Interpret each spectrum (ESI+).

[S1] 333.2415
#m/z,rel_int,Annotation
57.0703,24.5,C4H9+
69.0702,74.2,C5H9+
83.0856,23.1,C6H11+
93.0698,26.7,C7H9+
95.0854,26.6,C7H11+
107.0854,29.4,C8H11+
149.1325,80.5,C11H17+
191.1059,23.3,C12H15O2+
315.2314,44.6,C21H31O2+ (loss of H2O)
333.2399,100.0,C21H33O3+ (precursor)
-> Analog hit: FA 18:4 | [M+H]+ | delta +56.0262 | +C3H4O. Likely C21H32O3, observed as [M+H]+. Treat the relationship as a lead only. tR 7.9 min.

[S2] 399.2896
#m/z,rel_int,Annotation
81.0700,67.7,C6H9+
95.0855,72.2,C7H11+
97.1011,52.8,C7H13+
107.0855,54.1,C8H11+
109.1012,100.0,C8H13+
135.1167,47.0,C10H15+
139.1116,51.8,C9H15O+
159.1169,48.5,C12H15+
381.3154,81.6,
399.2884,95.8,C26H39O3+ (precursor)
-> Composition C26H39O3+; not identified further. (p = 0.96). tR 5.5 min.

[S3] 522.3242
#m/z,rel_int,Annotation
81.0700,27.5,C6H9+
95.0855,27.9,C7H11+
97.1012,36.7,C7H13+
126.0218,100.0,C2H8NO3S+
215.1793,58.4,C16H23+
255.2106,44.2,C19H27+
369.3150,52.9,C26H41O+
379.2992,36.9,C27H39O+
397.3099,79.7,C27H41O2+
522.3245,43.8,C29H48NO5S+ (precursor)
-> Composition C29H48NO5S+; not identified further. Class: Steroids and steroid derivatives. (p = 0.97). tR 5.1 min.

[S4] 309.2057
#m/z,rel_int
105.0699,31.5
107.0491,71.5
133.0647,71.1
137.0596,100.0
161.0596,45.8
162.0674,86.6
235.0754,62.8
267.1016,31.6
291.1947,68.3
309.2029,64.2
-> Not annotated. tR 5.2 min.

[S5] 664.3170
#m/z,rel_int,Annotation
83.0492,23.2,C5H7O+
95.0491,76.9,C6H7O+
129.0697,18.2,C10H9+
141.0697,18.1,C11H9+
143.0854,19.1,C11H11+
169.1011,65.6,C13H13+
185.1323,41.8,C14H17+
209.1326,26.0,C16H17+
227.1430,100.0,C16H19O+
287.1639,42.2,C18H23O3+
-> C30H50NO15+; most likely C30H46O15 as [M+NH4]+. No structure assigned. (p = 0.92). tR 5.0 min.

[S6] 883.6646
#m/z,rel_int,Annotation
97.1012,14.8,C7H13+
159.1167,7.1,C12H15+
213.1635,18.7,C16H21+
241.1949,10.5,C18H25+
253.1949,8.9,C19H25+
254.2027,13.1,C19H26+•
255.2105,40.9,C19H27+
379.2991,9.1,C27H39O+
397.3099,100.0,C27H41O2+
415.3203,21.6,C27H43O3+
-> Composition C54H91O9+; not identified further. Another ion of the same compound would help confirm this. (p = 0.92). tR 5.7 min.

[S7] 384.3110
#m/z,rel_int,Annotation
60.0812,5.8,C3H10N+
69.0338,3.1,
73.0286,2.3,
85.0285,100.0,C4H5O2+
87.0441,7.5,C4H7O2+
144.1019,2.6,
223.2057,30.2,C15H27O+
241.2162,24.3,C15H29O2+
325.2374,32.2,C19H33O4+ (loss of C3H9N)
384.3107,37.1,C22H42NO4+ (precursor)
-> Level 3: CAR 15:1 | C22H41NO4 | [M+H]+. tR 6.2 min.

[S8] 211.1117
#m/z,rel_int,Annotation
85.0649,3.0,C5H9O+
99.0440,3.1,
105.0335,2.8,C7H5O+
149.0597,4.2,
155.0854,3.7,C12H11+ (loss of C3H4O)
167.0854,4.4,C13H11+ (loss of C2H4O)
183.1167,5.5,C14H15+ (loss of CO)
193.1011,26.3,C15H13+ (loss of H2O)
196.0880,11.8,C14H12O+•
211.1116,100.0,C15H15O+ (precursor)
-> Composition C15H15O+; not identified further. (p = 1.00). tR 4.9 min.

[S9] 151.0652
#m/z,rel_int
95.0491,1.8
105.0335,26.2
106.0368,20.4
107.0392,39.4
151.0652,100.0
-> Unassigned. tR 5.9 min.

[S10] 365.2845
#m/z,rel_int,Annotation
81.0700,22.3,C6H9+
95.0855,26.6,C7H11+
107.0855,17.8,C8H11+
147.1170,17.1,C11H15+
159.1169,23.0,C12H15+
229.1589,22.1,C16H21O+
241.1948,19.9,C18H25+
253.1952,20.2,C19H25+
347.2733,48.6,C26H35+ (loss of H2O)
365.2823,100.0,C26H37O+ (precursor)
-> Composition C26H37O+; not identified further. Possibly formed in the source. (p = 0.97). tR 5.5 min.

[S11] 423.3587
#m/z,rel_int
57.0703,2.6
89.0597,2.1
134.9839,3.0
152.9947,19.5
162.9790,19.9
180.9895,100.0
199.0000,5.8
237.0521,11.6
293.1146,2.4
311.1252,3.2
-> No annotation. tR 7.3 min.

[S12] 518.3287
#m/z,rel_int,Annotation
95.0855,60.2,C7H11+
107.0854,52.1,C8H11+
109.1011,100.0,C8H13+
126.0219,98.0,C2H8NO3S+
145.1013,52.6,C11H13+
159.1168,62.6,C12H15+
255.2101,58.6,C19H27+
262.1103,69.2,C11H20NO4S+
393.3146,65.9,C28H41O+
518.3286,70.2,C30H48NO4S+ (precursor)
-> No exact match. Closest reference: (((7a,12b)-7,12-dihydroxy-24-oxocholan-24-yl)amino)ethanesulfonic acid, CC(CCC(=O)NCCS(=O)(=O)O)C1CCC2C3C(O)CC4CCCCC4(C)C3CC(O)C12C ([M+H-2H2O]+ 464.2829), shifted by +54.0470 (+C4H6). That gives C30H48NO4S+. The link is tentative. tR 5.0 min.

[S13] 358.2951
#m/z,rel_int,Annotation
57.0703,2.8,
60.0812,10.7,C3H10N+
71.0858,2.8,
85.0285,100.0,C4H5O2+
144.1020,2.4,
197.1899,5.0,C13H25O+
299.2216,8.4,C17H31O4+ (loss of C3H9N)
358.2950,35.9,C20H40NO4+ (precursor)
-> [M+H]+ of CAR 13:0, C20H39NO4 (rule-based lipid annotation). tR 5.7 min.

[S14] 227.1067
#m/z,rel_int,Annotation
133.0283,7.0,C8H5O2+ (loss of C7H10)
157.0648,18.5,C11H9O+ (loss of C4H6O)
157.1009,5.0,C12H13+ (loss of C3H2O2)
166.0776,5.2,C13H10+•
181.1011,12.4,C14H13+ (loss of CH2O2)
185.0599,5.6,C12H9O2+ (loss of C3H6)
185.0959,11.6,C13H13O+ (loss of C2H2O)
209.0960,17.4,C15H13O+ (loss of H2O)
212.0829,5.8,C14H12O2+•
227.1066,100.0,C15H15O2+ (precursor)
-> Composition C15H15O2+; not identified further. (p = 1.00). tR 4.9 min.

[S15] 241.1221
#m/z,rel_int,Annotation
81.0700,16.2,C6H9+
107.0853,15.5,C8H11+
145.1012,16.2,C11H13+ (loss of C5H4O2)
157.1012,22.9,C12H13+ (loss of C4H4O2)
171.1167,21.9,C13H15+ (loss of C3H2O2)
185.1323,30.3,C14H17+ (loss of C2O2)
195.1167,15.7,C15H15+ (loss of CH2O2)
213.1277,34.1,C15H17O+ (loss of CO)
226.0985,34.2,C15H14O2+•
241.1221,100.0,C16H17O2+ (precursor)
-> Composition C16H17O2+; not identified further. (p = 0.98). tR 5.1 min.

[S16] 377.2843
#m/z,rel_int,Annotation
81.0700,19.2,C6H9+
95.0855,21.4,C7H11+
107.0853,11.8,C8H11+
109.1012,26.5,C8H13+
169.1012,12.9,C13H13+
183.1170,11.9,C14H15+
209.1325,53.6,C16H17+
251.1791,36.5,C19H23+
359.2728,23.4,C27H35+ (loss of H2O)
377.2831,100.0,C27H37O+ (precursor)
-> Composition C27H37O+; not identified further. (p = 0.90). tR 5.4 min.

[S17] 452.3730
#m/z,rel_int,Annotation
57.0703,50.7,C4H9+
71.0859,53.4,C5H11+
85.1013,39.4,C6H13+
89.0597,89.0,
95.0854,29.0,C7H11+
133.0859,34.1,
161.1321,25.9,C12H17+
241.2161,62.7,C15H29O2+
280.2989,37.2,C19H38N+
399.3255,100.0,C27H43O2+ (loss of 2 H2O + NH3)
-> Composition C27H50NO4+; not identified further. Class: Steroids and steroid derivatives. (p = 1.00). tR 6.8 min.

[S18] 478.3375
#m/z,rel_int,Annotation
60.0448,30.9,C2H6NO+
74.0603,20.5,C3H8NO+
84.0445,21.0,C4H6NO+
86.0601,27.7,C4H8NO+
97.0284,17.6,C5H5O2+
206.1023,100.0,C8H16NO5+
340.2841,21.7,C20H38NO3+
442.3161,43.6,C24H44NO6+ (loss of 2 H2O)
460.3268,76.4,C24H46NO7+ (loss of H2O)
478.3388,37.7,C24H48NO8+ (precursor)
-> C24H48NO8+; most likely C24H47NO8 as [M+H]+. No structure assigned. (p = 0.94). tR 5.4 min.

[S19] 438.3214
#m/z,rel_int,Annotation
60.0813,16.3,C3H10N+
81.0701,19.0,C6H9+
85.0286,14.4,C4H5O2+
93.0700,19.8,C7H9+
95.0855,22.9,C7H11+
109.1014,11.8,C8H13+
119.0855,23.3,C9H11+
133.1013,12.7,C10H13+
217.1949,19.7,C16H25+
438.3214,100.0,C25H44NO5+ (precursor)
-> Lipid: CAR 18:3;O (C25H43NO5, [M+H]+). The places of the oxygens and of any double bond are not determined. tR 6.1 min.

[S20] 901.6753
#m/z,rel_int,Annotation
97.1012,11.6,C7H13+
159.1168,6.6,C12H15+
213.1637,15.4,C16H21+
241.1948,8.3,C18H25+
253.1949,8.8,C19H25+
254.2027,11.5,C19H26+•
255.2106,35.3,C19H27+
379.2993,8.2,C27H39O+
397.3100,100.0,C27H41O2+
415.3204,28.5,C27H43O3+
-> Composition C54H93O10+; not identified further. Class: Steroids and steroid derivatives. (p = 1.00). tR 5.7 min.
Possible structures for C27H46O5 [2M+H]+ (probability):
CC(CCCC(C)C1C(O)CC2C3C(O)CC4CC(O)CCC4(C)C3CCC21C)C(=O)O 0.24
trihydroxycholestanoic acid, CC(CCCC(C)C1CCC2C3C(O)CC4CC(O)CCC4(C)C3CC(O)C12C)C(=O)O 0.13
CC(CCCC(C)C1CC(O)C2C3C(O)CC4CC(O)CCC4(C)C3CCC12C)C(=O)O 0.04
none of these 0.59

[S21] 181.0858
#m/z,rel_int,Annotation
91.0542,4.0,C7H7+ (loss of C3H6O3)
93.0699,2.8,C7H9+ (loss of C3H4O3)
108.0569,3.1,
121.1011,3.8,
136.0518,22.7,C8H8O2+•
138.0674,5.0,
151.0753,97.5,C9H11O2+ (loss of CH2O)
153.0909,6.2,
169.0858,2.8,
181.0858,100.0,C10H13O3+ (precursor)
-> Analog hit: (3,5-dimethoxyphenyl)methan-1-ol | COc1cc(CO)cc(OC)c1 | [M+H]+ | delta +12.0000 | +C. Formula C10H12O3, [M+H]+. The formula is firmer than the structure. tR 5.0 min.

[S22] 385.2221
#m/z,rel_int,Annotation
57.0704,9.4,C4H9+
81.0337,11.9,C5H5O+
95.0855,10.6,C7H11+
127.0389,58.2,C6H7O3+
145.1011,10.7,C11H13+
153.0181,14.6,C7H5O4+
171.0289,18.1,C7H7O5+
199.0236,100.0,C8H7O6+
217.0340,18.9,C8H9O7+
367.3359,18.8,
-> C20H33O7+; most likely C20H32O7 as [M+H]+. No structure assigned. (p = 0.86). tR 8.1 min.

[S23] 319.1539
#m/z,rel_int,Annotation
107.0855,20.6,C8H11+
109.0649,21.9,C7H9O+
135.0804,83.8,C9H11O+
197.0807,100.0,C10H13O4+
235.0966,43.1,C13H15O4+ (loss of C5H8O)
237.1120,61.2,C13H17O4+ (loss of C5H6O)
245.1174,33.4,C15H17O3+ (loss of C3H6O2)
261.1120,48.5,C15H17O4+ (loss of C3H6O)
291.1225,26.7,C16H19O5+ (loss of C2H4)
319.1532,36.6,C18H23O5+ (precursor)
-> C18H23O5+; most likely C18H22O5 as [M+H]+. No structure assigned. (p = 0.76). tR 5.2 min.

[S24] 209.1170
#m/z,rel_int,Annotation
67.0546,26.5,C5H7+
79.0544,45.2,C6H7+
81.0700,39.3,C6H9+
93.0699,72.8,C7H9+
95.0855,87.9,C7H11+
107.0855,65.5,C8H11+
121.1011,27.4,C9H13+ (loss of C3H4O3)
135.1167,100.0,C10H15+ (loss of C2H2O3)
145.1011,68.2,C11H13+ (loss of CH2O2 + H2O)
163.1117,82.5,C11H15O+ (loss of CH2O2)
-> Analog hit: Dihydroactinidiolide | CC1(C)CCCC2(C)OC(=O)C=C12 | [M+H]+ | delta +27.9949 | +CO. Likely C12H16O3, observed as [M+H]+. The scaffold is a hypothesis. tR 5.3 min.

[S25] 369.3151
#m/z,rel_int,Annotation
81.0701,36.3,C6H9+
95.0856,55.1,C7H11+
107.0857,23.1,C8H11+
109.1012,45.8,C8H13+
123.1169,24.6,C9H15+
135.1169,25.3,C10H15+
147.1169,20.2,C11H15+
201.1637,20.7,C15H21+
351.3047,63.6,C26H39+ (loss of H2O)
369.3143,100.0,C26H41O+ (precursor)
-> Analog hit: 22R-hydroxycholesterol (LMST01010086) | CC(C)CCC(O)C(C)C1CCC2C3CC=C4CC(O)CCC4(C)C3CCC12C | [M+H-H2O]+ | delta -16.0313 | -CH4. That gives C26H41O+. Treat the relationship as a lead only. tR 6.4 min.

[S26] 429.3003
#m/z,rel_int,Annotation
81.0700,7.7,C6H9+
93.0701,10.4,C7H9+
95.0857,10.5,C7H11+
97.0649,22.2,C6H9O+
107.0855,10.7,C8H11+
109.1012,12.3,C8H13+
133.1012,8.3,C10H13+
173.0961,11.1,C12H13O+
411.2874,9.1,
429.3003,100.0,C27H41O4+ (precursor)
-> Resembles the [M+H]+ spectrum of Prorenoate (CC12CCC(=O)C=C1C1CC1C1C2CCC2(C)C1CCC2(O)CCC(=O)O, m/z 373.2373); the precursor differs by +C4H8. That gives C27H40O4 ([M+H]+). The formula is firmer than the structure. tR 6.0 min.

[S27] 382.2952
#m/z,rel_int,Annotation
60.0812,22.4,C3H10N+
69.0702,61.8,C5H9+
81.0700,6.9,C6H9+
83.0856,7.8,C6H11+
85.0285,100.0,C4H5O2+
97.1011,6.1,C7H13+
109.1012,21.2,C8H13+
123.1168,20.1,C9H15+
203.1792,6.0,C15H23+
382.2964,83.9,C22H40NO4+ (precursor)
-> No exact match. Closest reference: CAR 18:2 ([M+H]+ 424.3421), shifted by -42.0470 (-C3H6). Ion C22H40NO4+, neutral C22H39NO4. Likely change: C3H6 fewer (shorter chain). The scaffold is a hypothesis. tR 5.5 min.

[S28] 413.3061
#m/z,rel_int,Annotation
81.0700,23.1,C6H9+
95.0855,33.9,C7H11+
97.0649,78.9,C6H9O+
109.0649,28.5,C7H9O+
109.1012,35.7,
177.1274,39.9,C12H17O+
269.1902,25.3,C19H25O+
377.2839,26.9,C27H37O+ (loss of 2 H2O)
395.2943,100.0,C27H39O2+ (loss of H2O)
413.3051,49.2,C27H41O3+ (precursor)
-> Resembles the [M+H]+ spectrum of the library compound (CC(CCCC(C)C1CCC2C3C(O)C=C4CC(=O)CCC4(C)C3CCC12C)C(=O)O, m/z 431.3156); the precursor differs by -H2O. Ion formula C27H41O3+. The link is tentative. tR 6.2 min.

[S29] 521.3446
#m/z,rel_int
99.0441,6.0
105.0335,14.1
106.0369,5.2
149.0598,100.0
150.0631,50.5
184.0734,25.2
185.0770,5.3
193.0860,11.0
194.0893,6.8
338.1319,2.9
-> Unassigned. tR 6.0 min.

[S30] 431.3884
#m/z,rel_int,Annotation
57.0704,10.1,C4H9+
69.0702,10.4,
71.0858,8.3,C5H11+
81.0700,4.1,
83.0856,11.5,C6H11+
85.1011,4.3,
97.1012,9.4,C7H13+
111.1170,7.9,C8H15+
151.0753,7.3,
165.0910,100.0,C10H13O2+
-> [M+H]+ of C29H50O2. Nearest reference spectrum alpha-Tocopherol, Cc1c(C)c2c(c(C)c1O)CCC(C)(CCCC(C)CCCC(C)CCCC(C)C)O2; the fit is partial, so an isomer is as likely. Chain, branch and double-bond positions are not determined. Class: Prenol lipids. tR 7.6 min.

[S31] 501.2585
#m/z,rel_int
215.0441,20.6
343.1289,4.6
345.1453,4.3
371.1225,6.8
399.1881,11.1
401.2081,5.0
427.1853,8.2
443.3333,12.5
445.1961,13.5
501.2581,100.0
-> Unknown. tR 7.2 min.

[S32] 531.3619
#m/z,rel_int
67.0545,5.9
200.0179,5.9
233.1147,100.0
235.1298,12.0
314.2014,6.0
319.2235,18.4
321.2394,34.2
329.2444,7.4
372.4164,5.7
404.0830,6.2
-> Unassigned. tR 7.7 min.

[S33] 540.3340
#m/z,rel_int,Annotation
97.1013,20.1,C7H13+
121.1010,17.5,C9H13+
126.0219,65.2,C2H8NO3S+
139.1115,28.8,C9H15O+
215.1792,100.0,C16H23+
369.3149,51.6,C26H41O+
379.2995,21.2,C27H39O+
397.3105,36.5,C27H41O2+
504.3141,30.5,C29H46NO4S+ (loss of 2 H2O)
522.3258,32.3,C29H48NO5S+ (loss of H2O)
-> Ion formula probably C29H50NO6S+. (p = 0.60). tR 5.1 min.

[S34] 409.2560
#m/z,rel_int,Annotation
69.0701,8.7,C5H9+
81.0700,15.0,C6H9+
95.0855,12.6,C7H11+
107.0854,11.7,C8H11+
109.1012,14.1,C8H13+
119.0856,9.6,C9H11+
121.1010,7.6,C9H13+
123.1167,8.5,C9H15+
133.1010,8.0,C10H13+
409.2570,100.0,C21H38NaO6+ (precursor)
-> Composition C21H38NaO6+; not identified further. Another ion of the same compound would help confirm this. (p = 0.90). tR 5.4 min.

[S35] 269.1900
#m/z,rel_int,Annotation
157.1012,6.1,C12H13+
159.1166,4.9,C12H15+
183.1168,5.5,C14H15+ (loss of C5H10O)
195.1168,9.5,C15H15+ (loss of C4H10O)
199.1478,5.3,C15H19+ (loss of C4H6O)
209.1324,6.9,C16H17+ (loss of C3H8O)
211.1480,25.6,C16H19+ (loss of C3H6O)
241.1951,6.2,C18H25+ (loss of CO)
251.1793,27.6,C19H23+ (loss of H2O)
269.1899,100.0,C19H25O+ (precursor)
-> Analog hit: Dehydroepiandrosterone | CC12CCC3C(CC=C4CC(O)CCC43C)C1CCC2=O | [M+H-H2O]+ | delta -2.0157 | -H2. Ion formula C19H25O+. The link is tentative. tR 7.9 min.

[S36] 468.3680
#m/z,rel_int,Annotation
95.0854,7.0,C7H11+
97.1011,9.4,C7H13+
104.1069,13.4,
184.0734,15.8,C9H12O4+•
213.1637,13.1,C16H21+
241.1946,8.4,C18H25+
254.2021,7.8,
255.2104,28.2,C19H27+
397.3100,100.0,C27H41O2+ (loss of H9NO3)
415.3202,18.9,C27H43O3+ (loss of 2 H2O + NH3)
-> Composition C27H50NO5+; not identified further. Class: Steroids and steroid derivatives. (p = 1.00). tR 5.6 min.

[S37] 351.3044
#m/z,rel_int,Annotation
143.0855,4.3,C11H11+
157.1011,4.1,C12H13+
171.1167,4.6,C13H15+
185.1322,4.7,C14H17+
199.1479,4.1,C15H19+
239.1794,15.0,C18H23+
241.1950,100.0,C18H25+
253.1950,20.0,C19H25+ (loss of C7H14)
281.2263,5.4,C21H29+ (loss of C5H10)
351.3047,14.8,C26H39+ (precursor)
-> Ion formula probably C26H39+. (p = 0.84). tR 5.7 min.

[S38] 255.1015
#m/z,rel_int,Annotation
155.0854,11.1,C12H11+
167.0854,14.0,C13H11+ (loss of C3H4O3)
181.1010,12.6,C14H13+ (loss of C2H2O3)
183.1167,10.7,C14H15+ (loss of C2O3)
193.1010,54.3,C15H13+ (loss of CH2O3)
196.0880,38.4,C14H12O+•
209.0958,14.9,C15H13O+ (loss of CH2O2)
211.1116,100.0,C15H15O+ (loss of CO2)
227.1065,29.5,C15H15O2+ (loss of CO)
255.1014,29.0,C16H15O3+ (precursor)
-> Composition C16H15O3+; not identified further. (p = 1.00). tR 4.9 min.

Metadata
Source given for the study: environmental samples
Instrument: Q Exactive
Study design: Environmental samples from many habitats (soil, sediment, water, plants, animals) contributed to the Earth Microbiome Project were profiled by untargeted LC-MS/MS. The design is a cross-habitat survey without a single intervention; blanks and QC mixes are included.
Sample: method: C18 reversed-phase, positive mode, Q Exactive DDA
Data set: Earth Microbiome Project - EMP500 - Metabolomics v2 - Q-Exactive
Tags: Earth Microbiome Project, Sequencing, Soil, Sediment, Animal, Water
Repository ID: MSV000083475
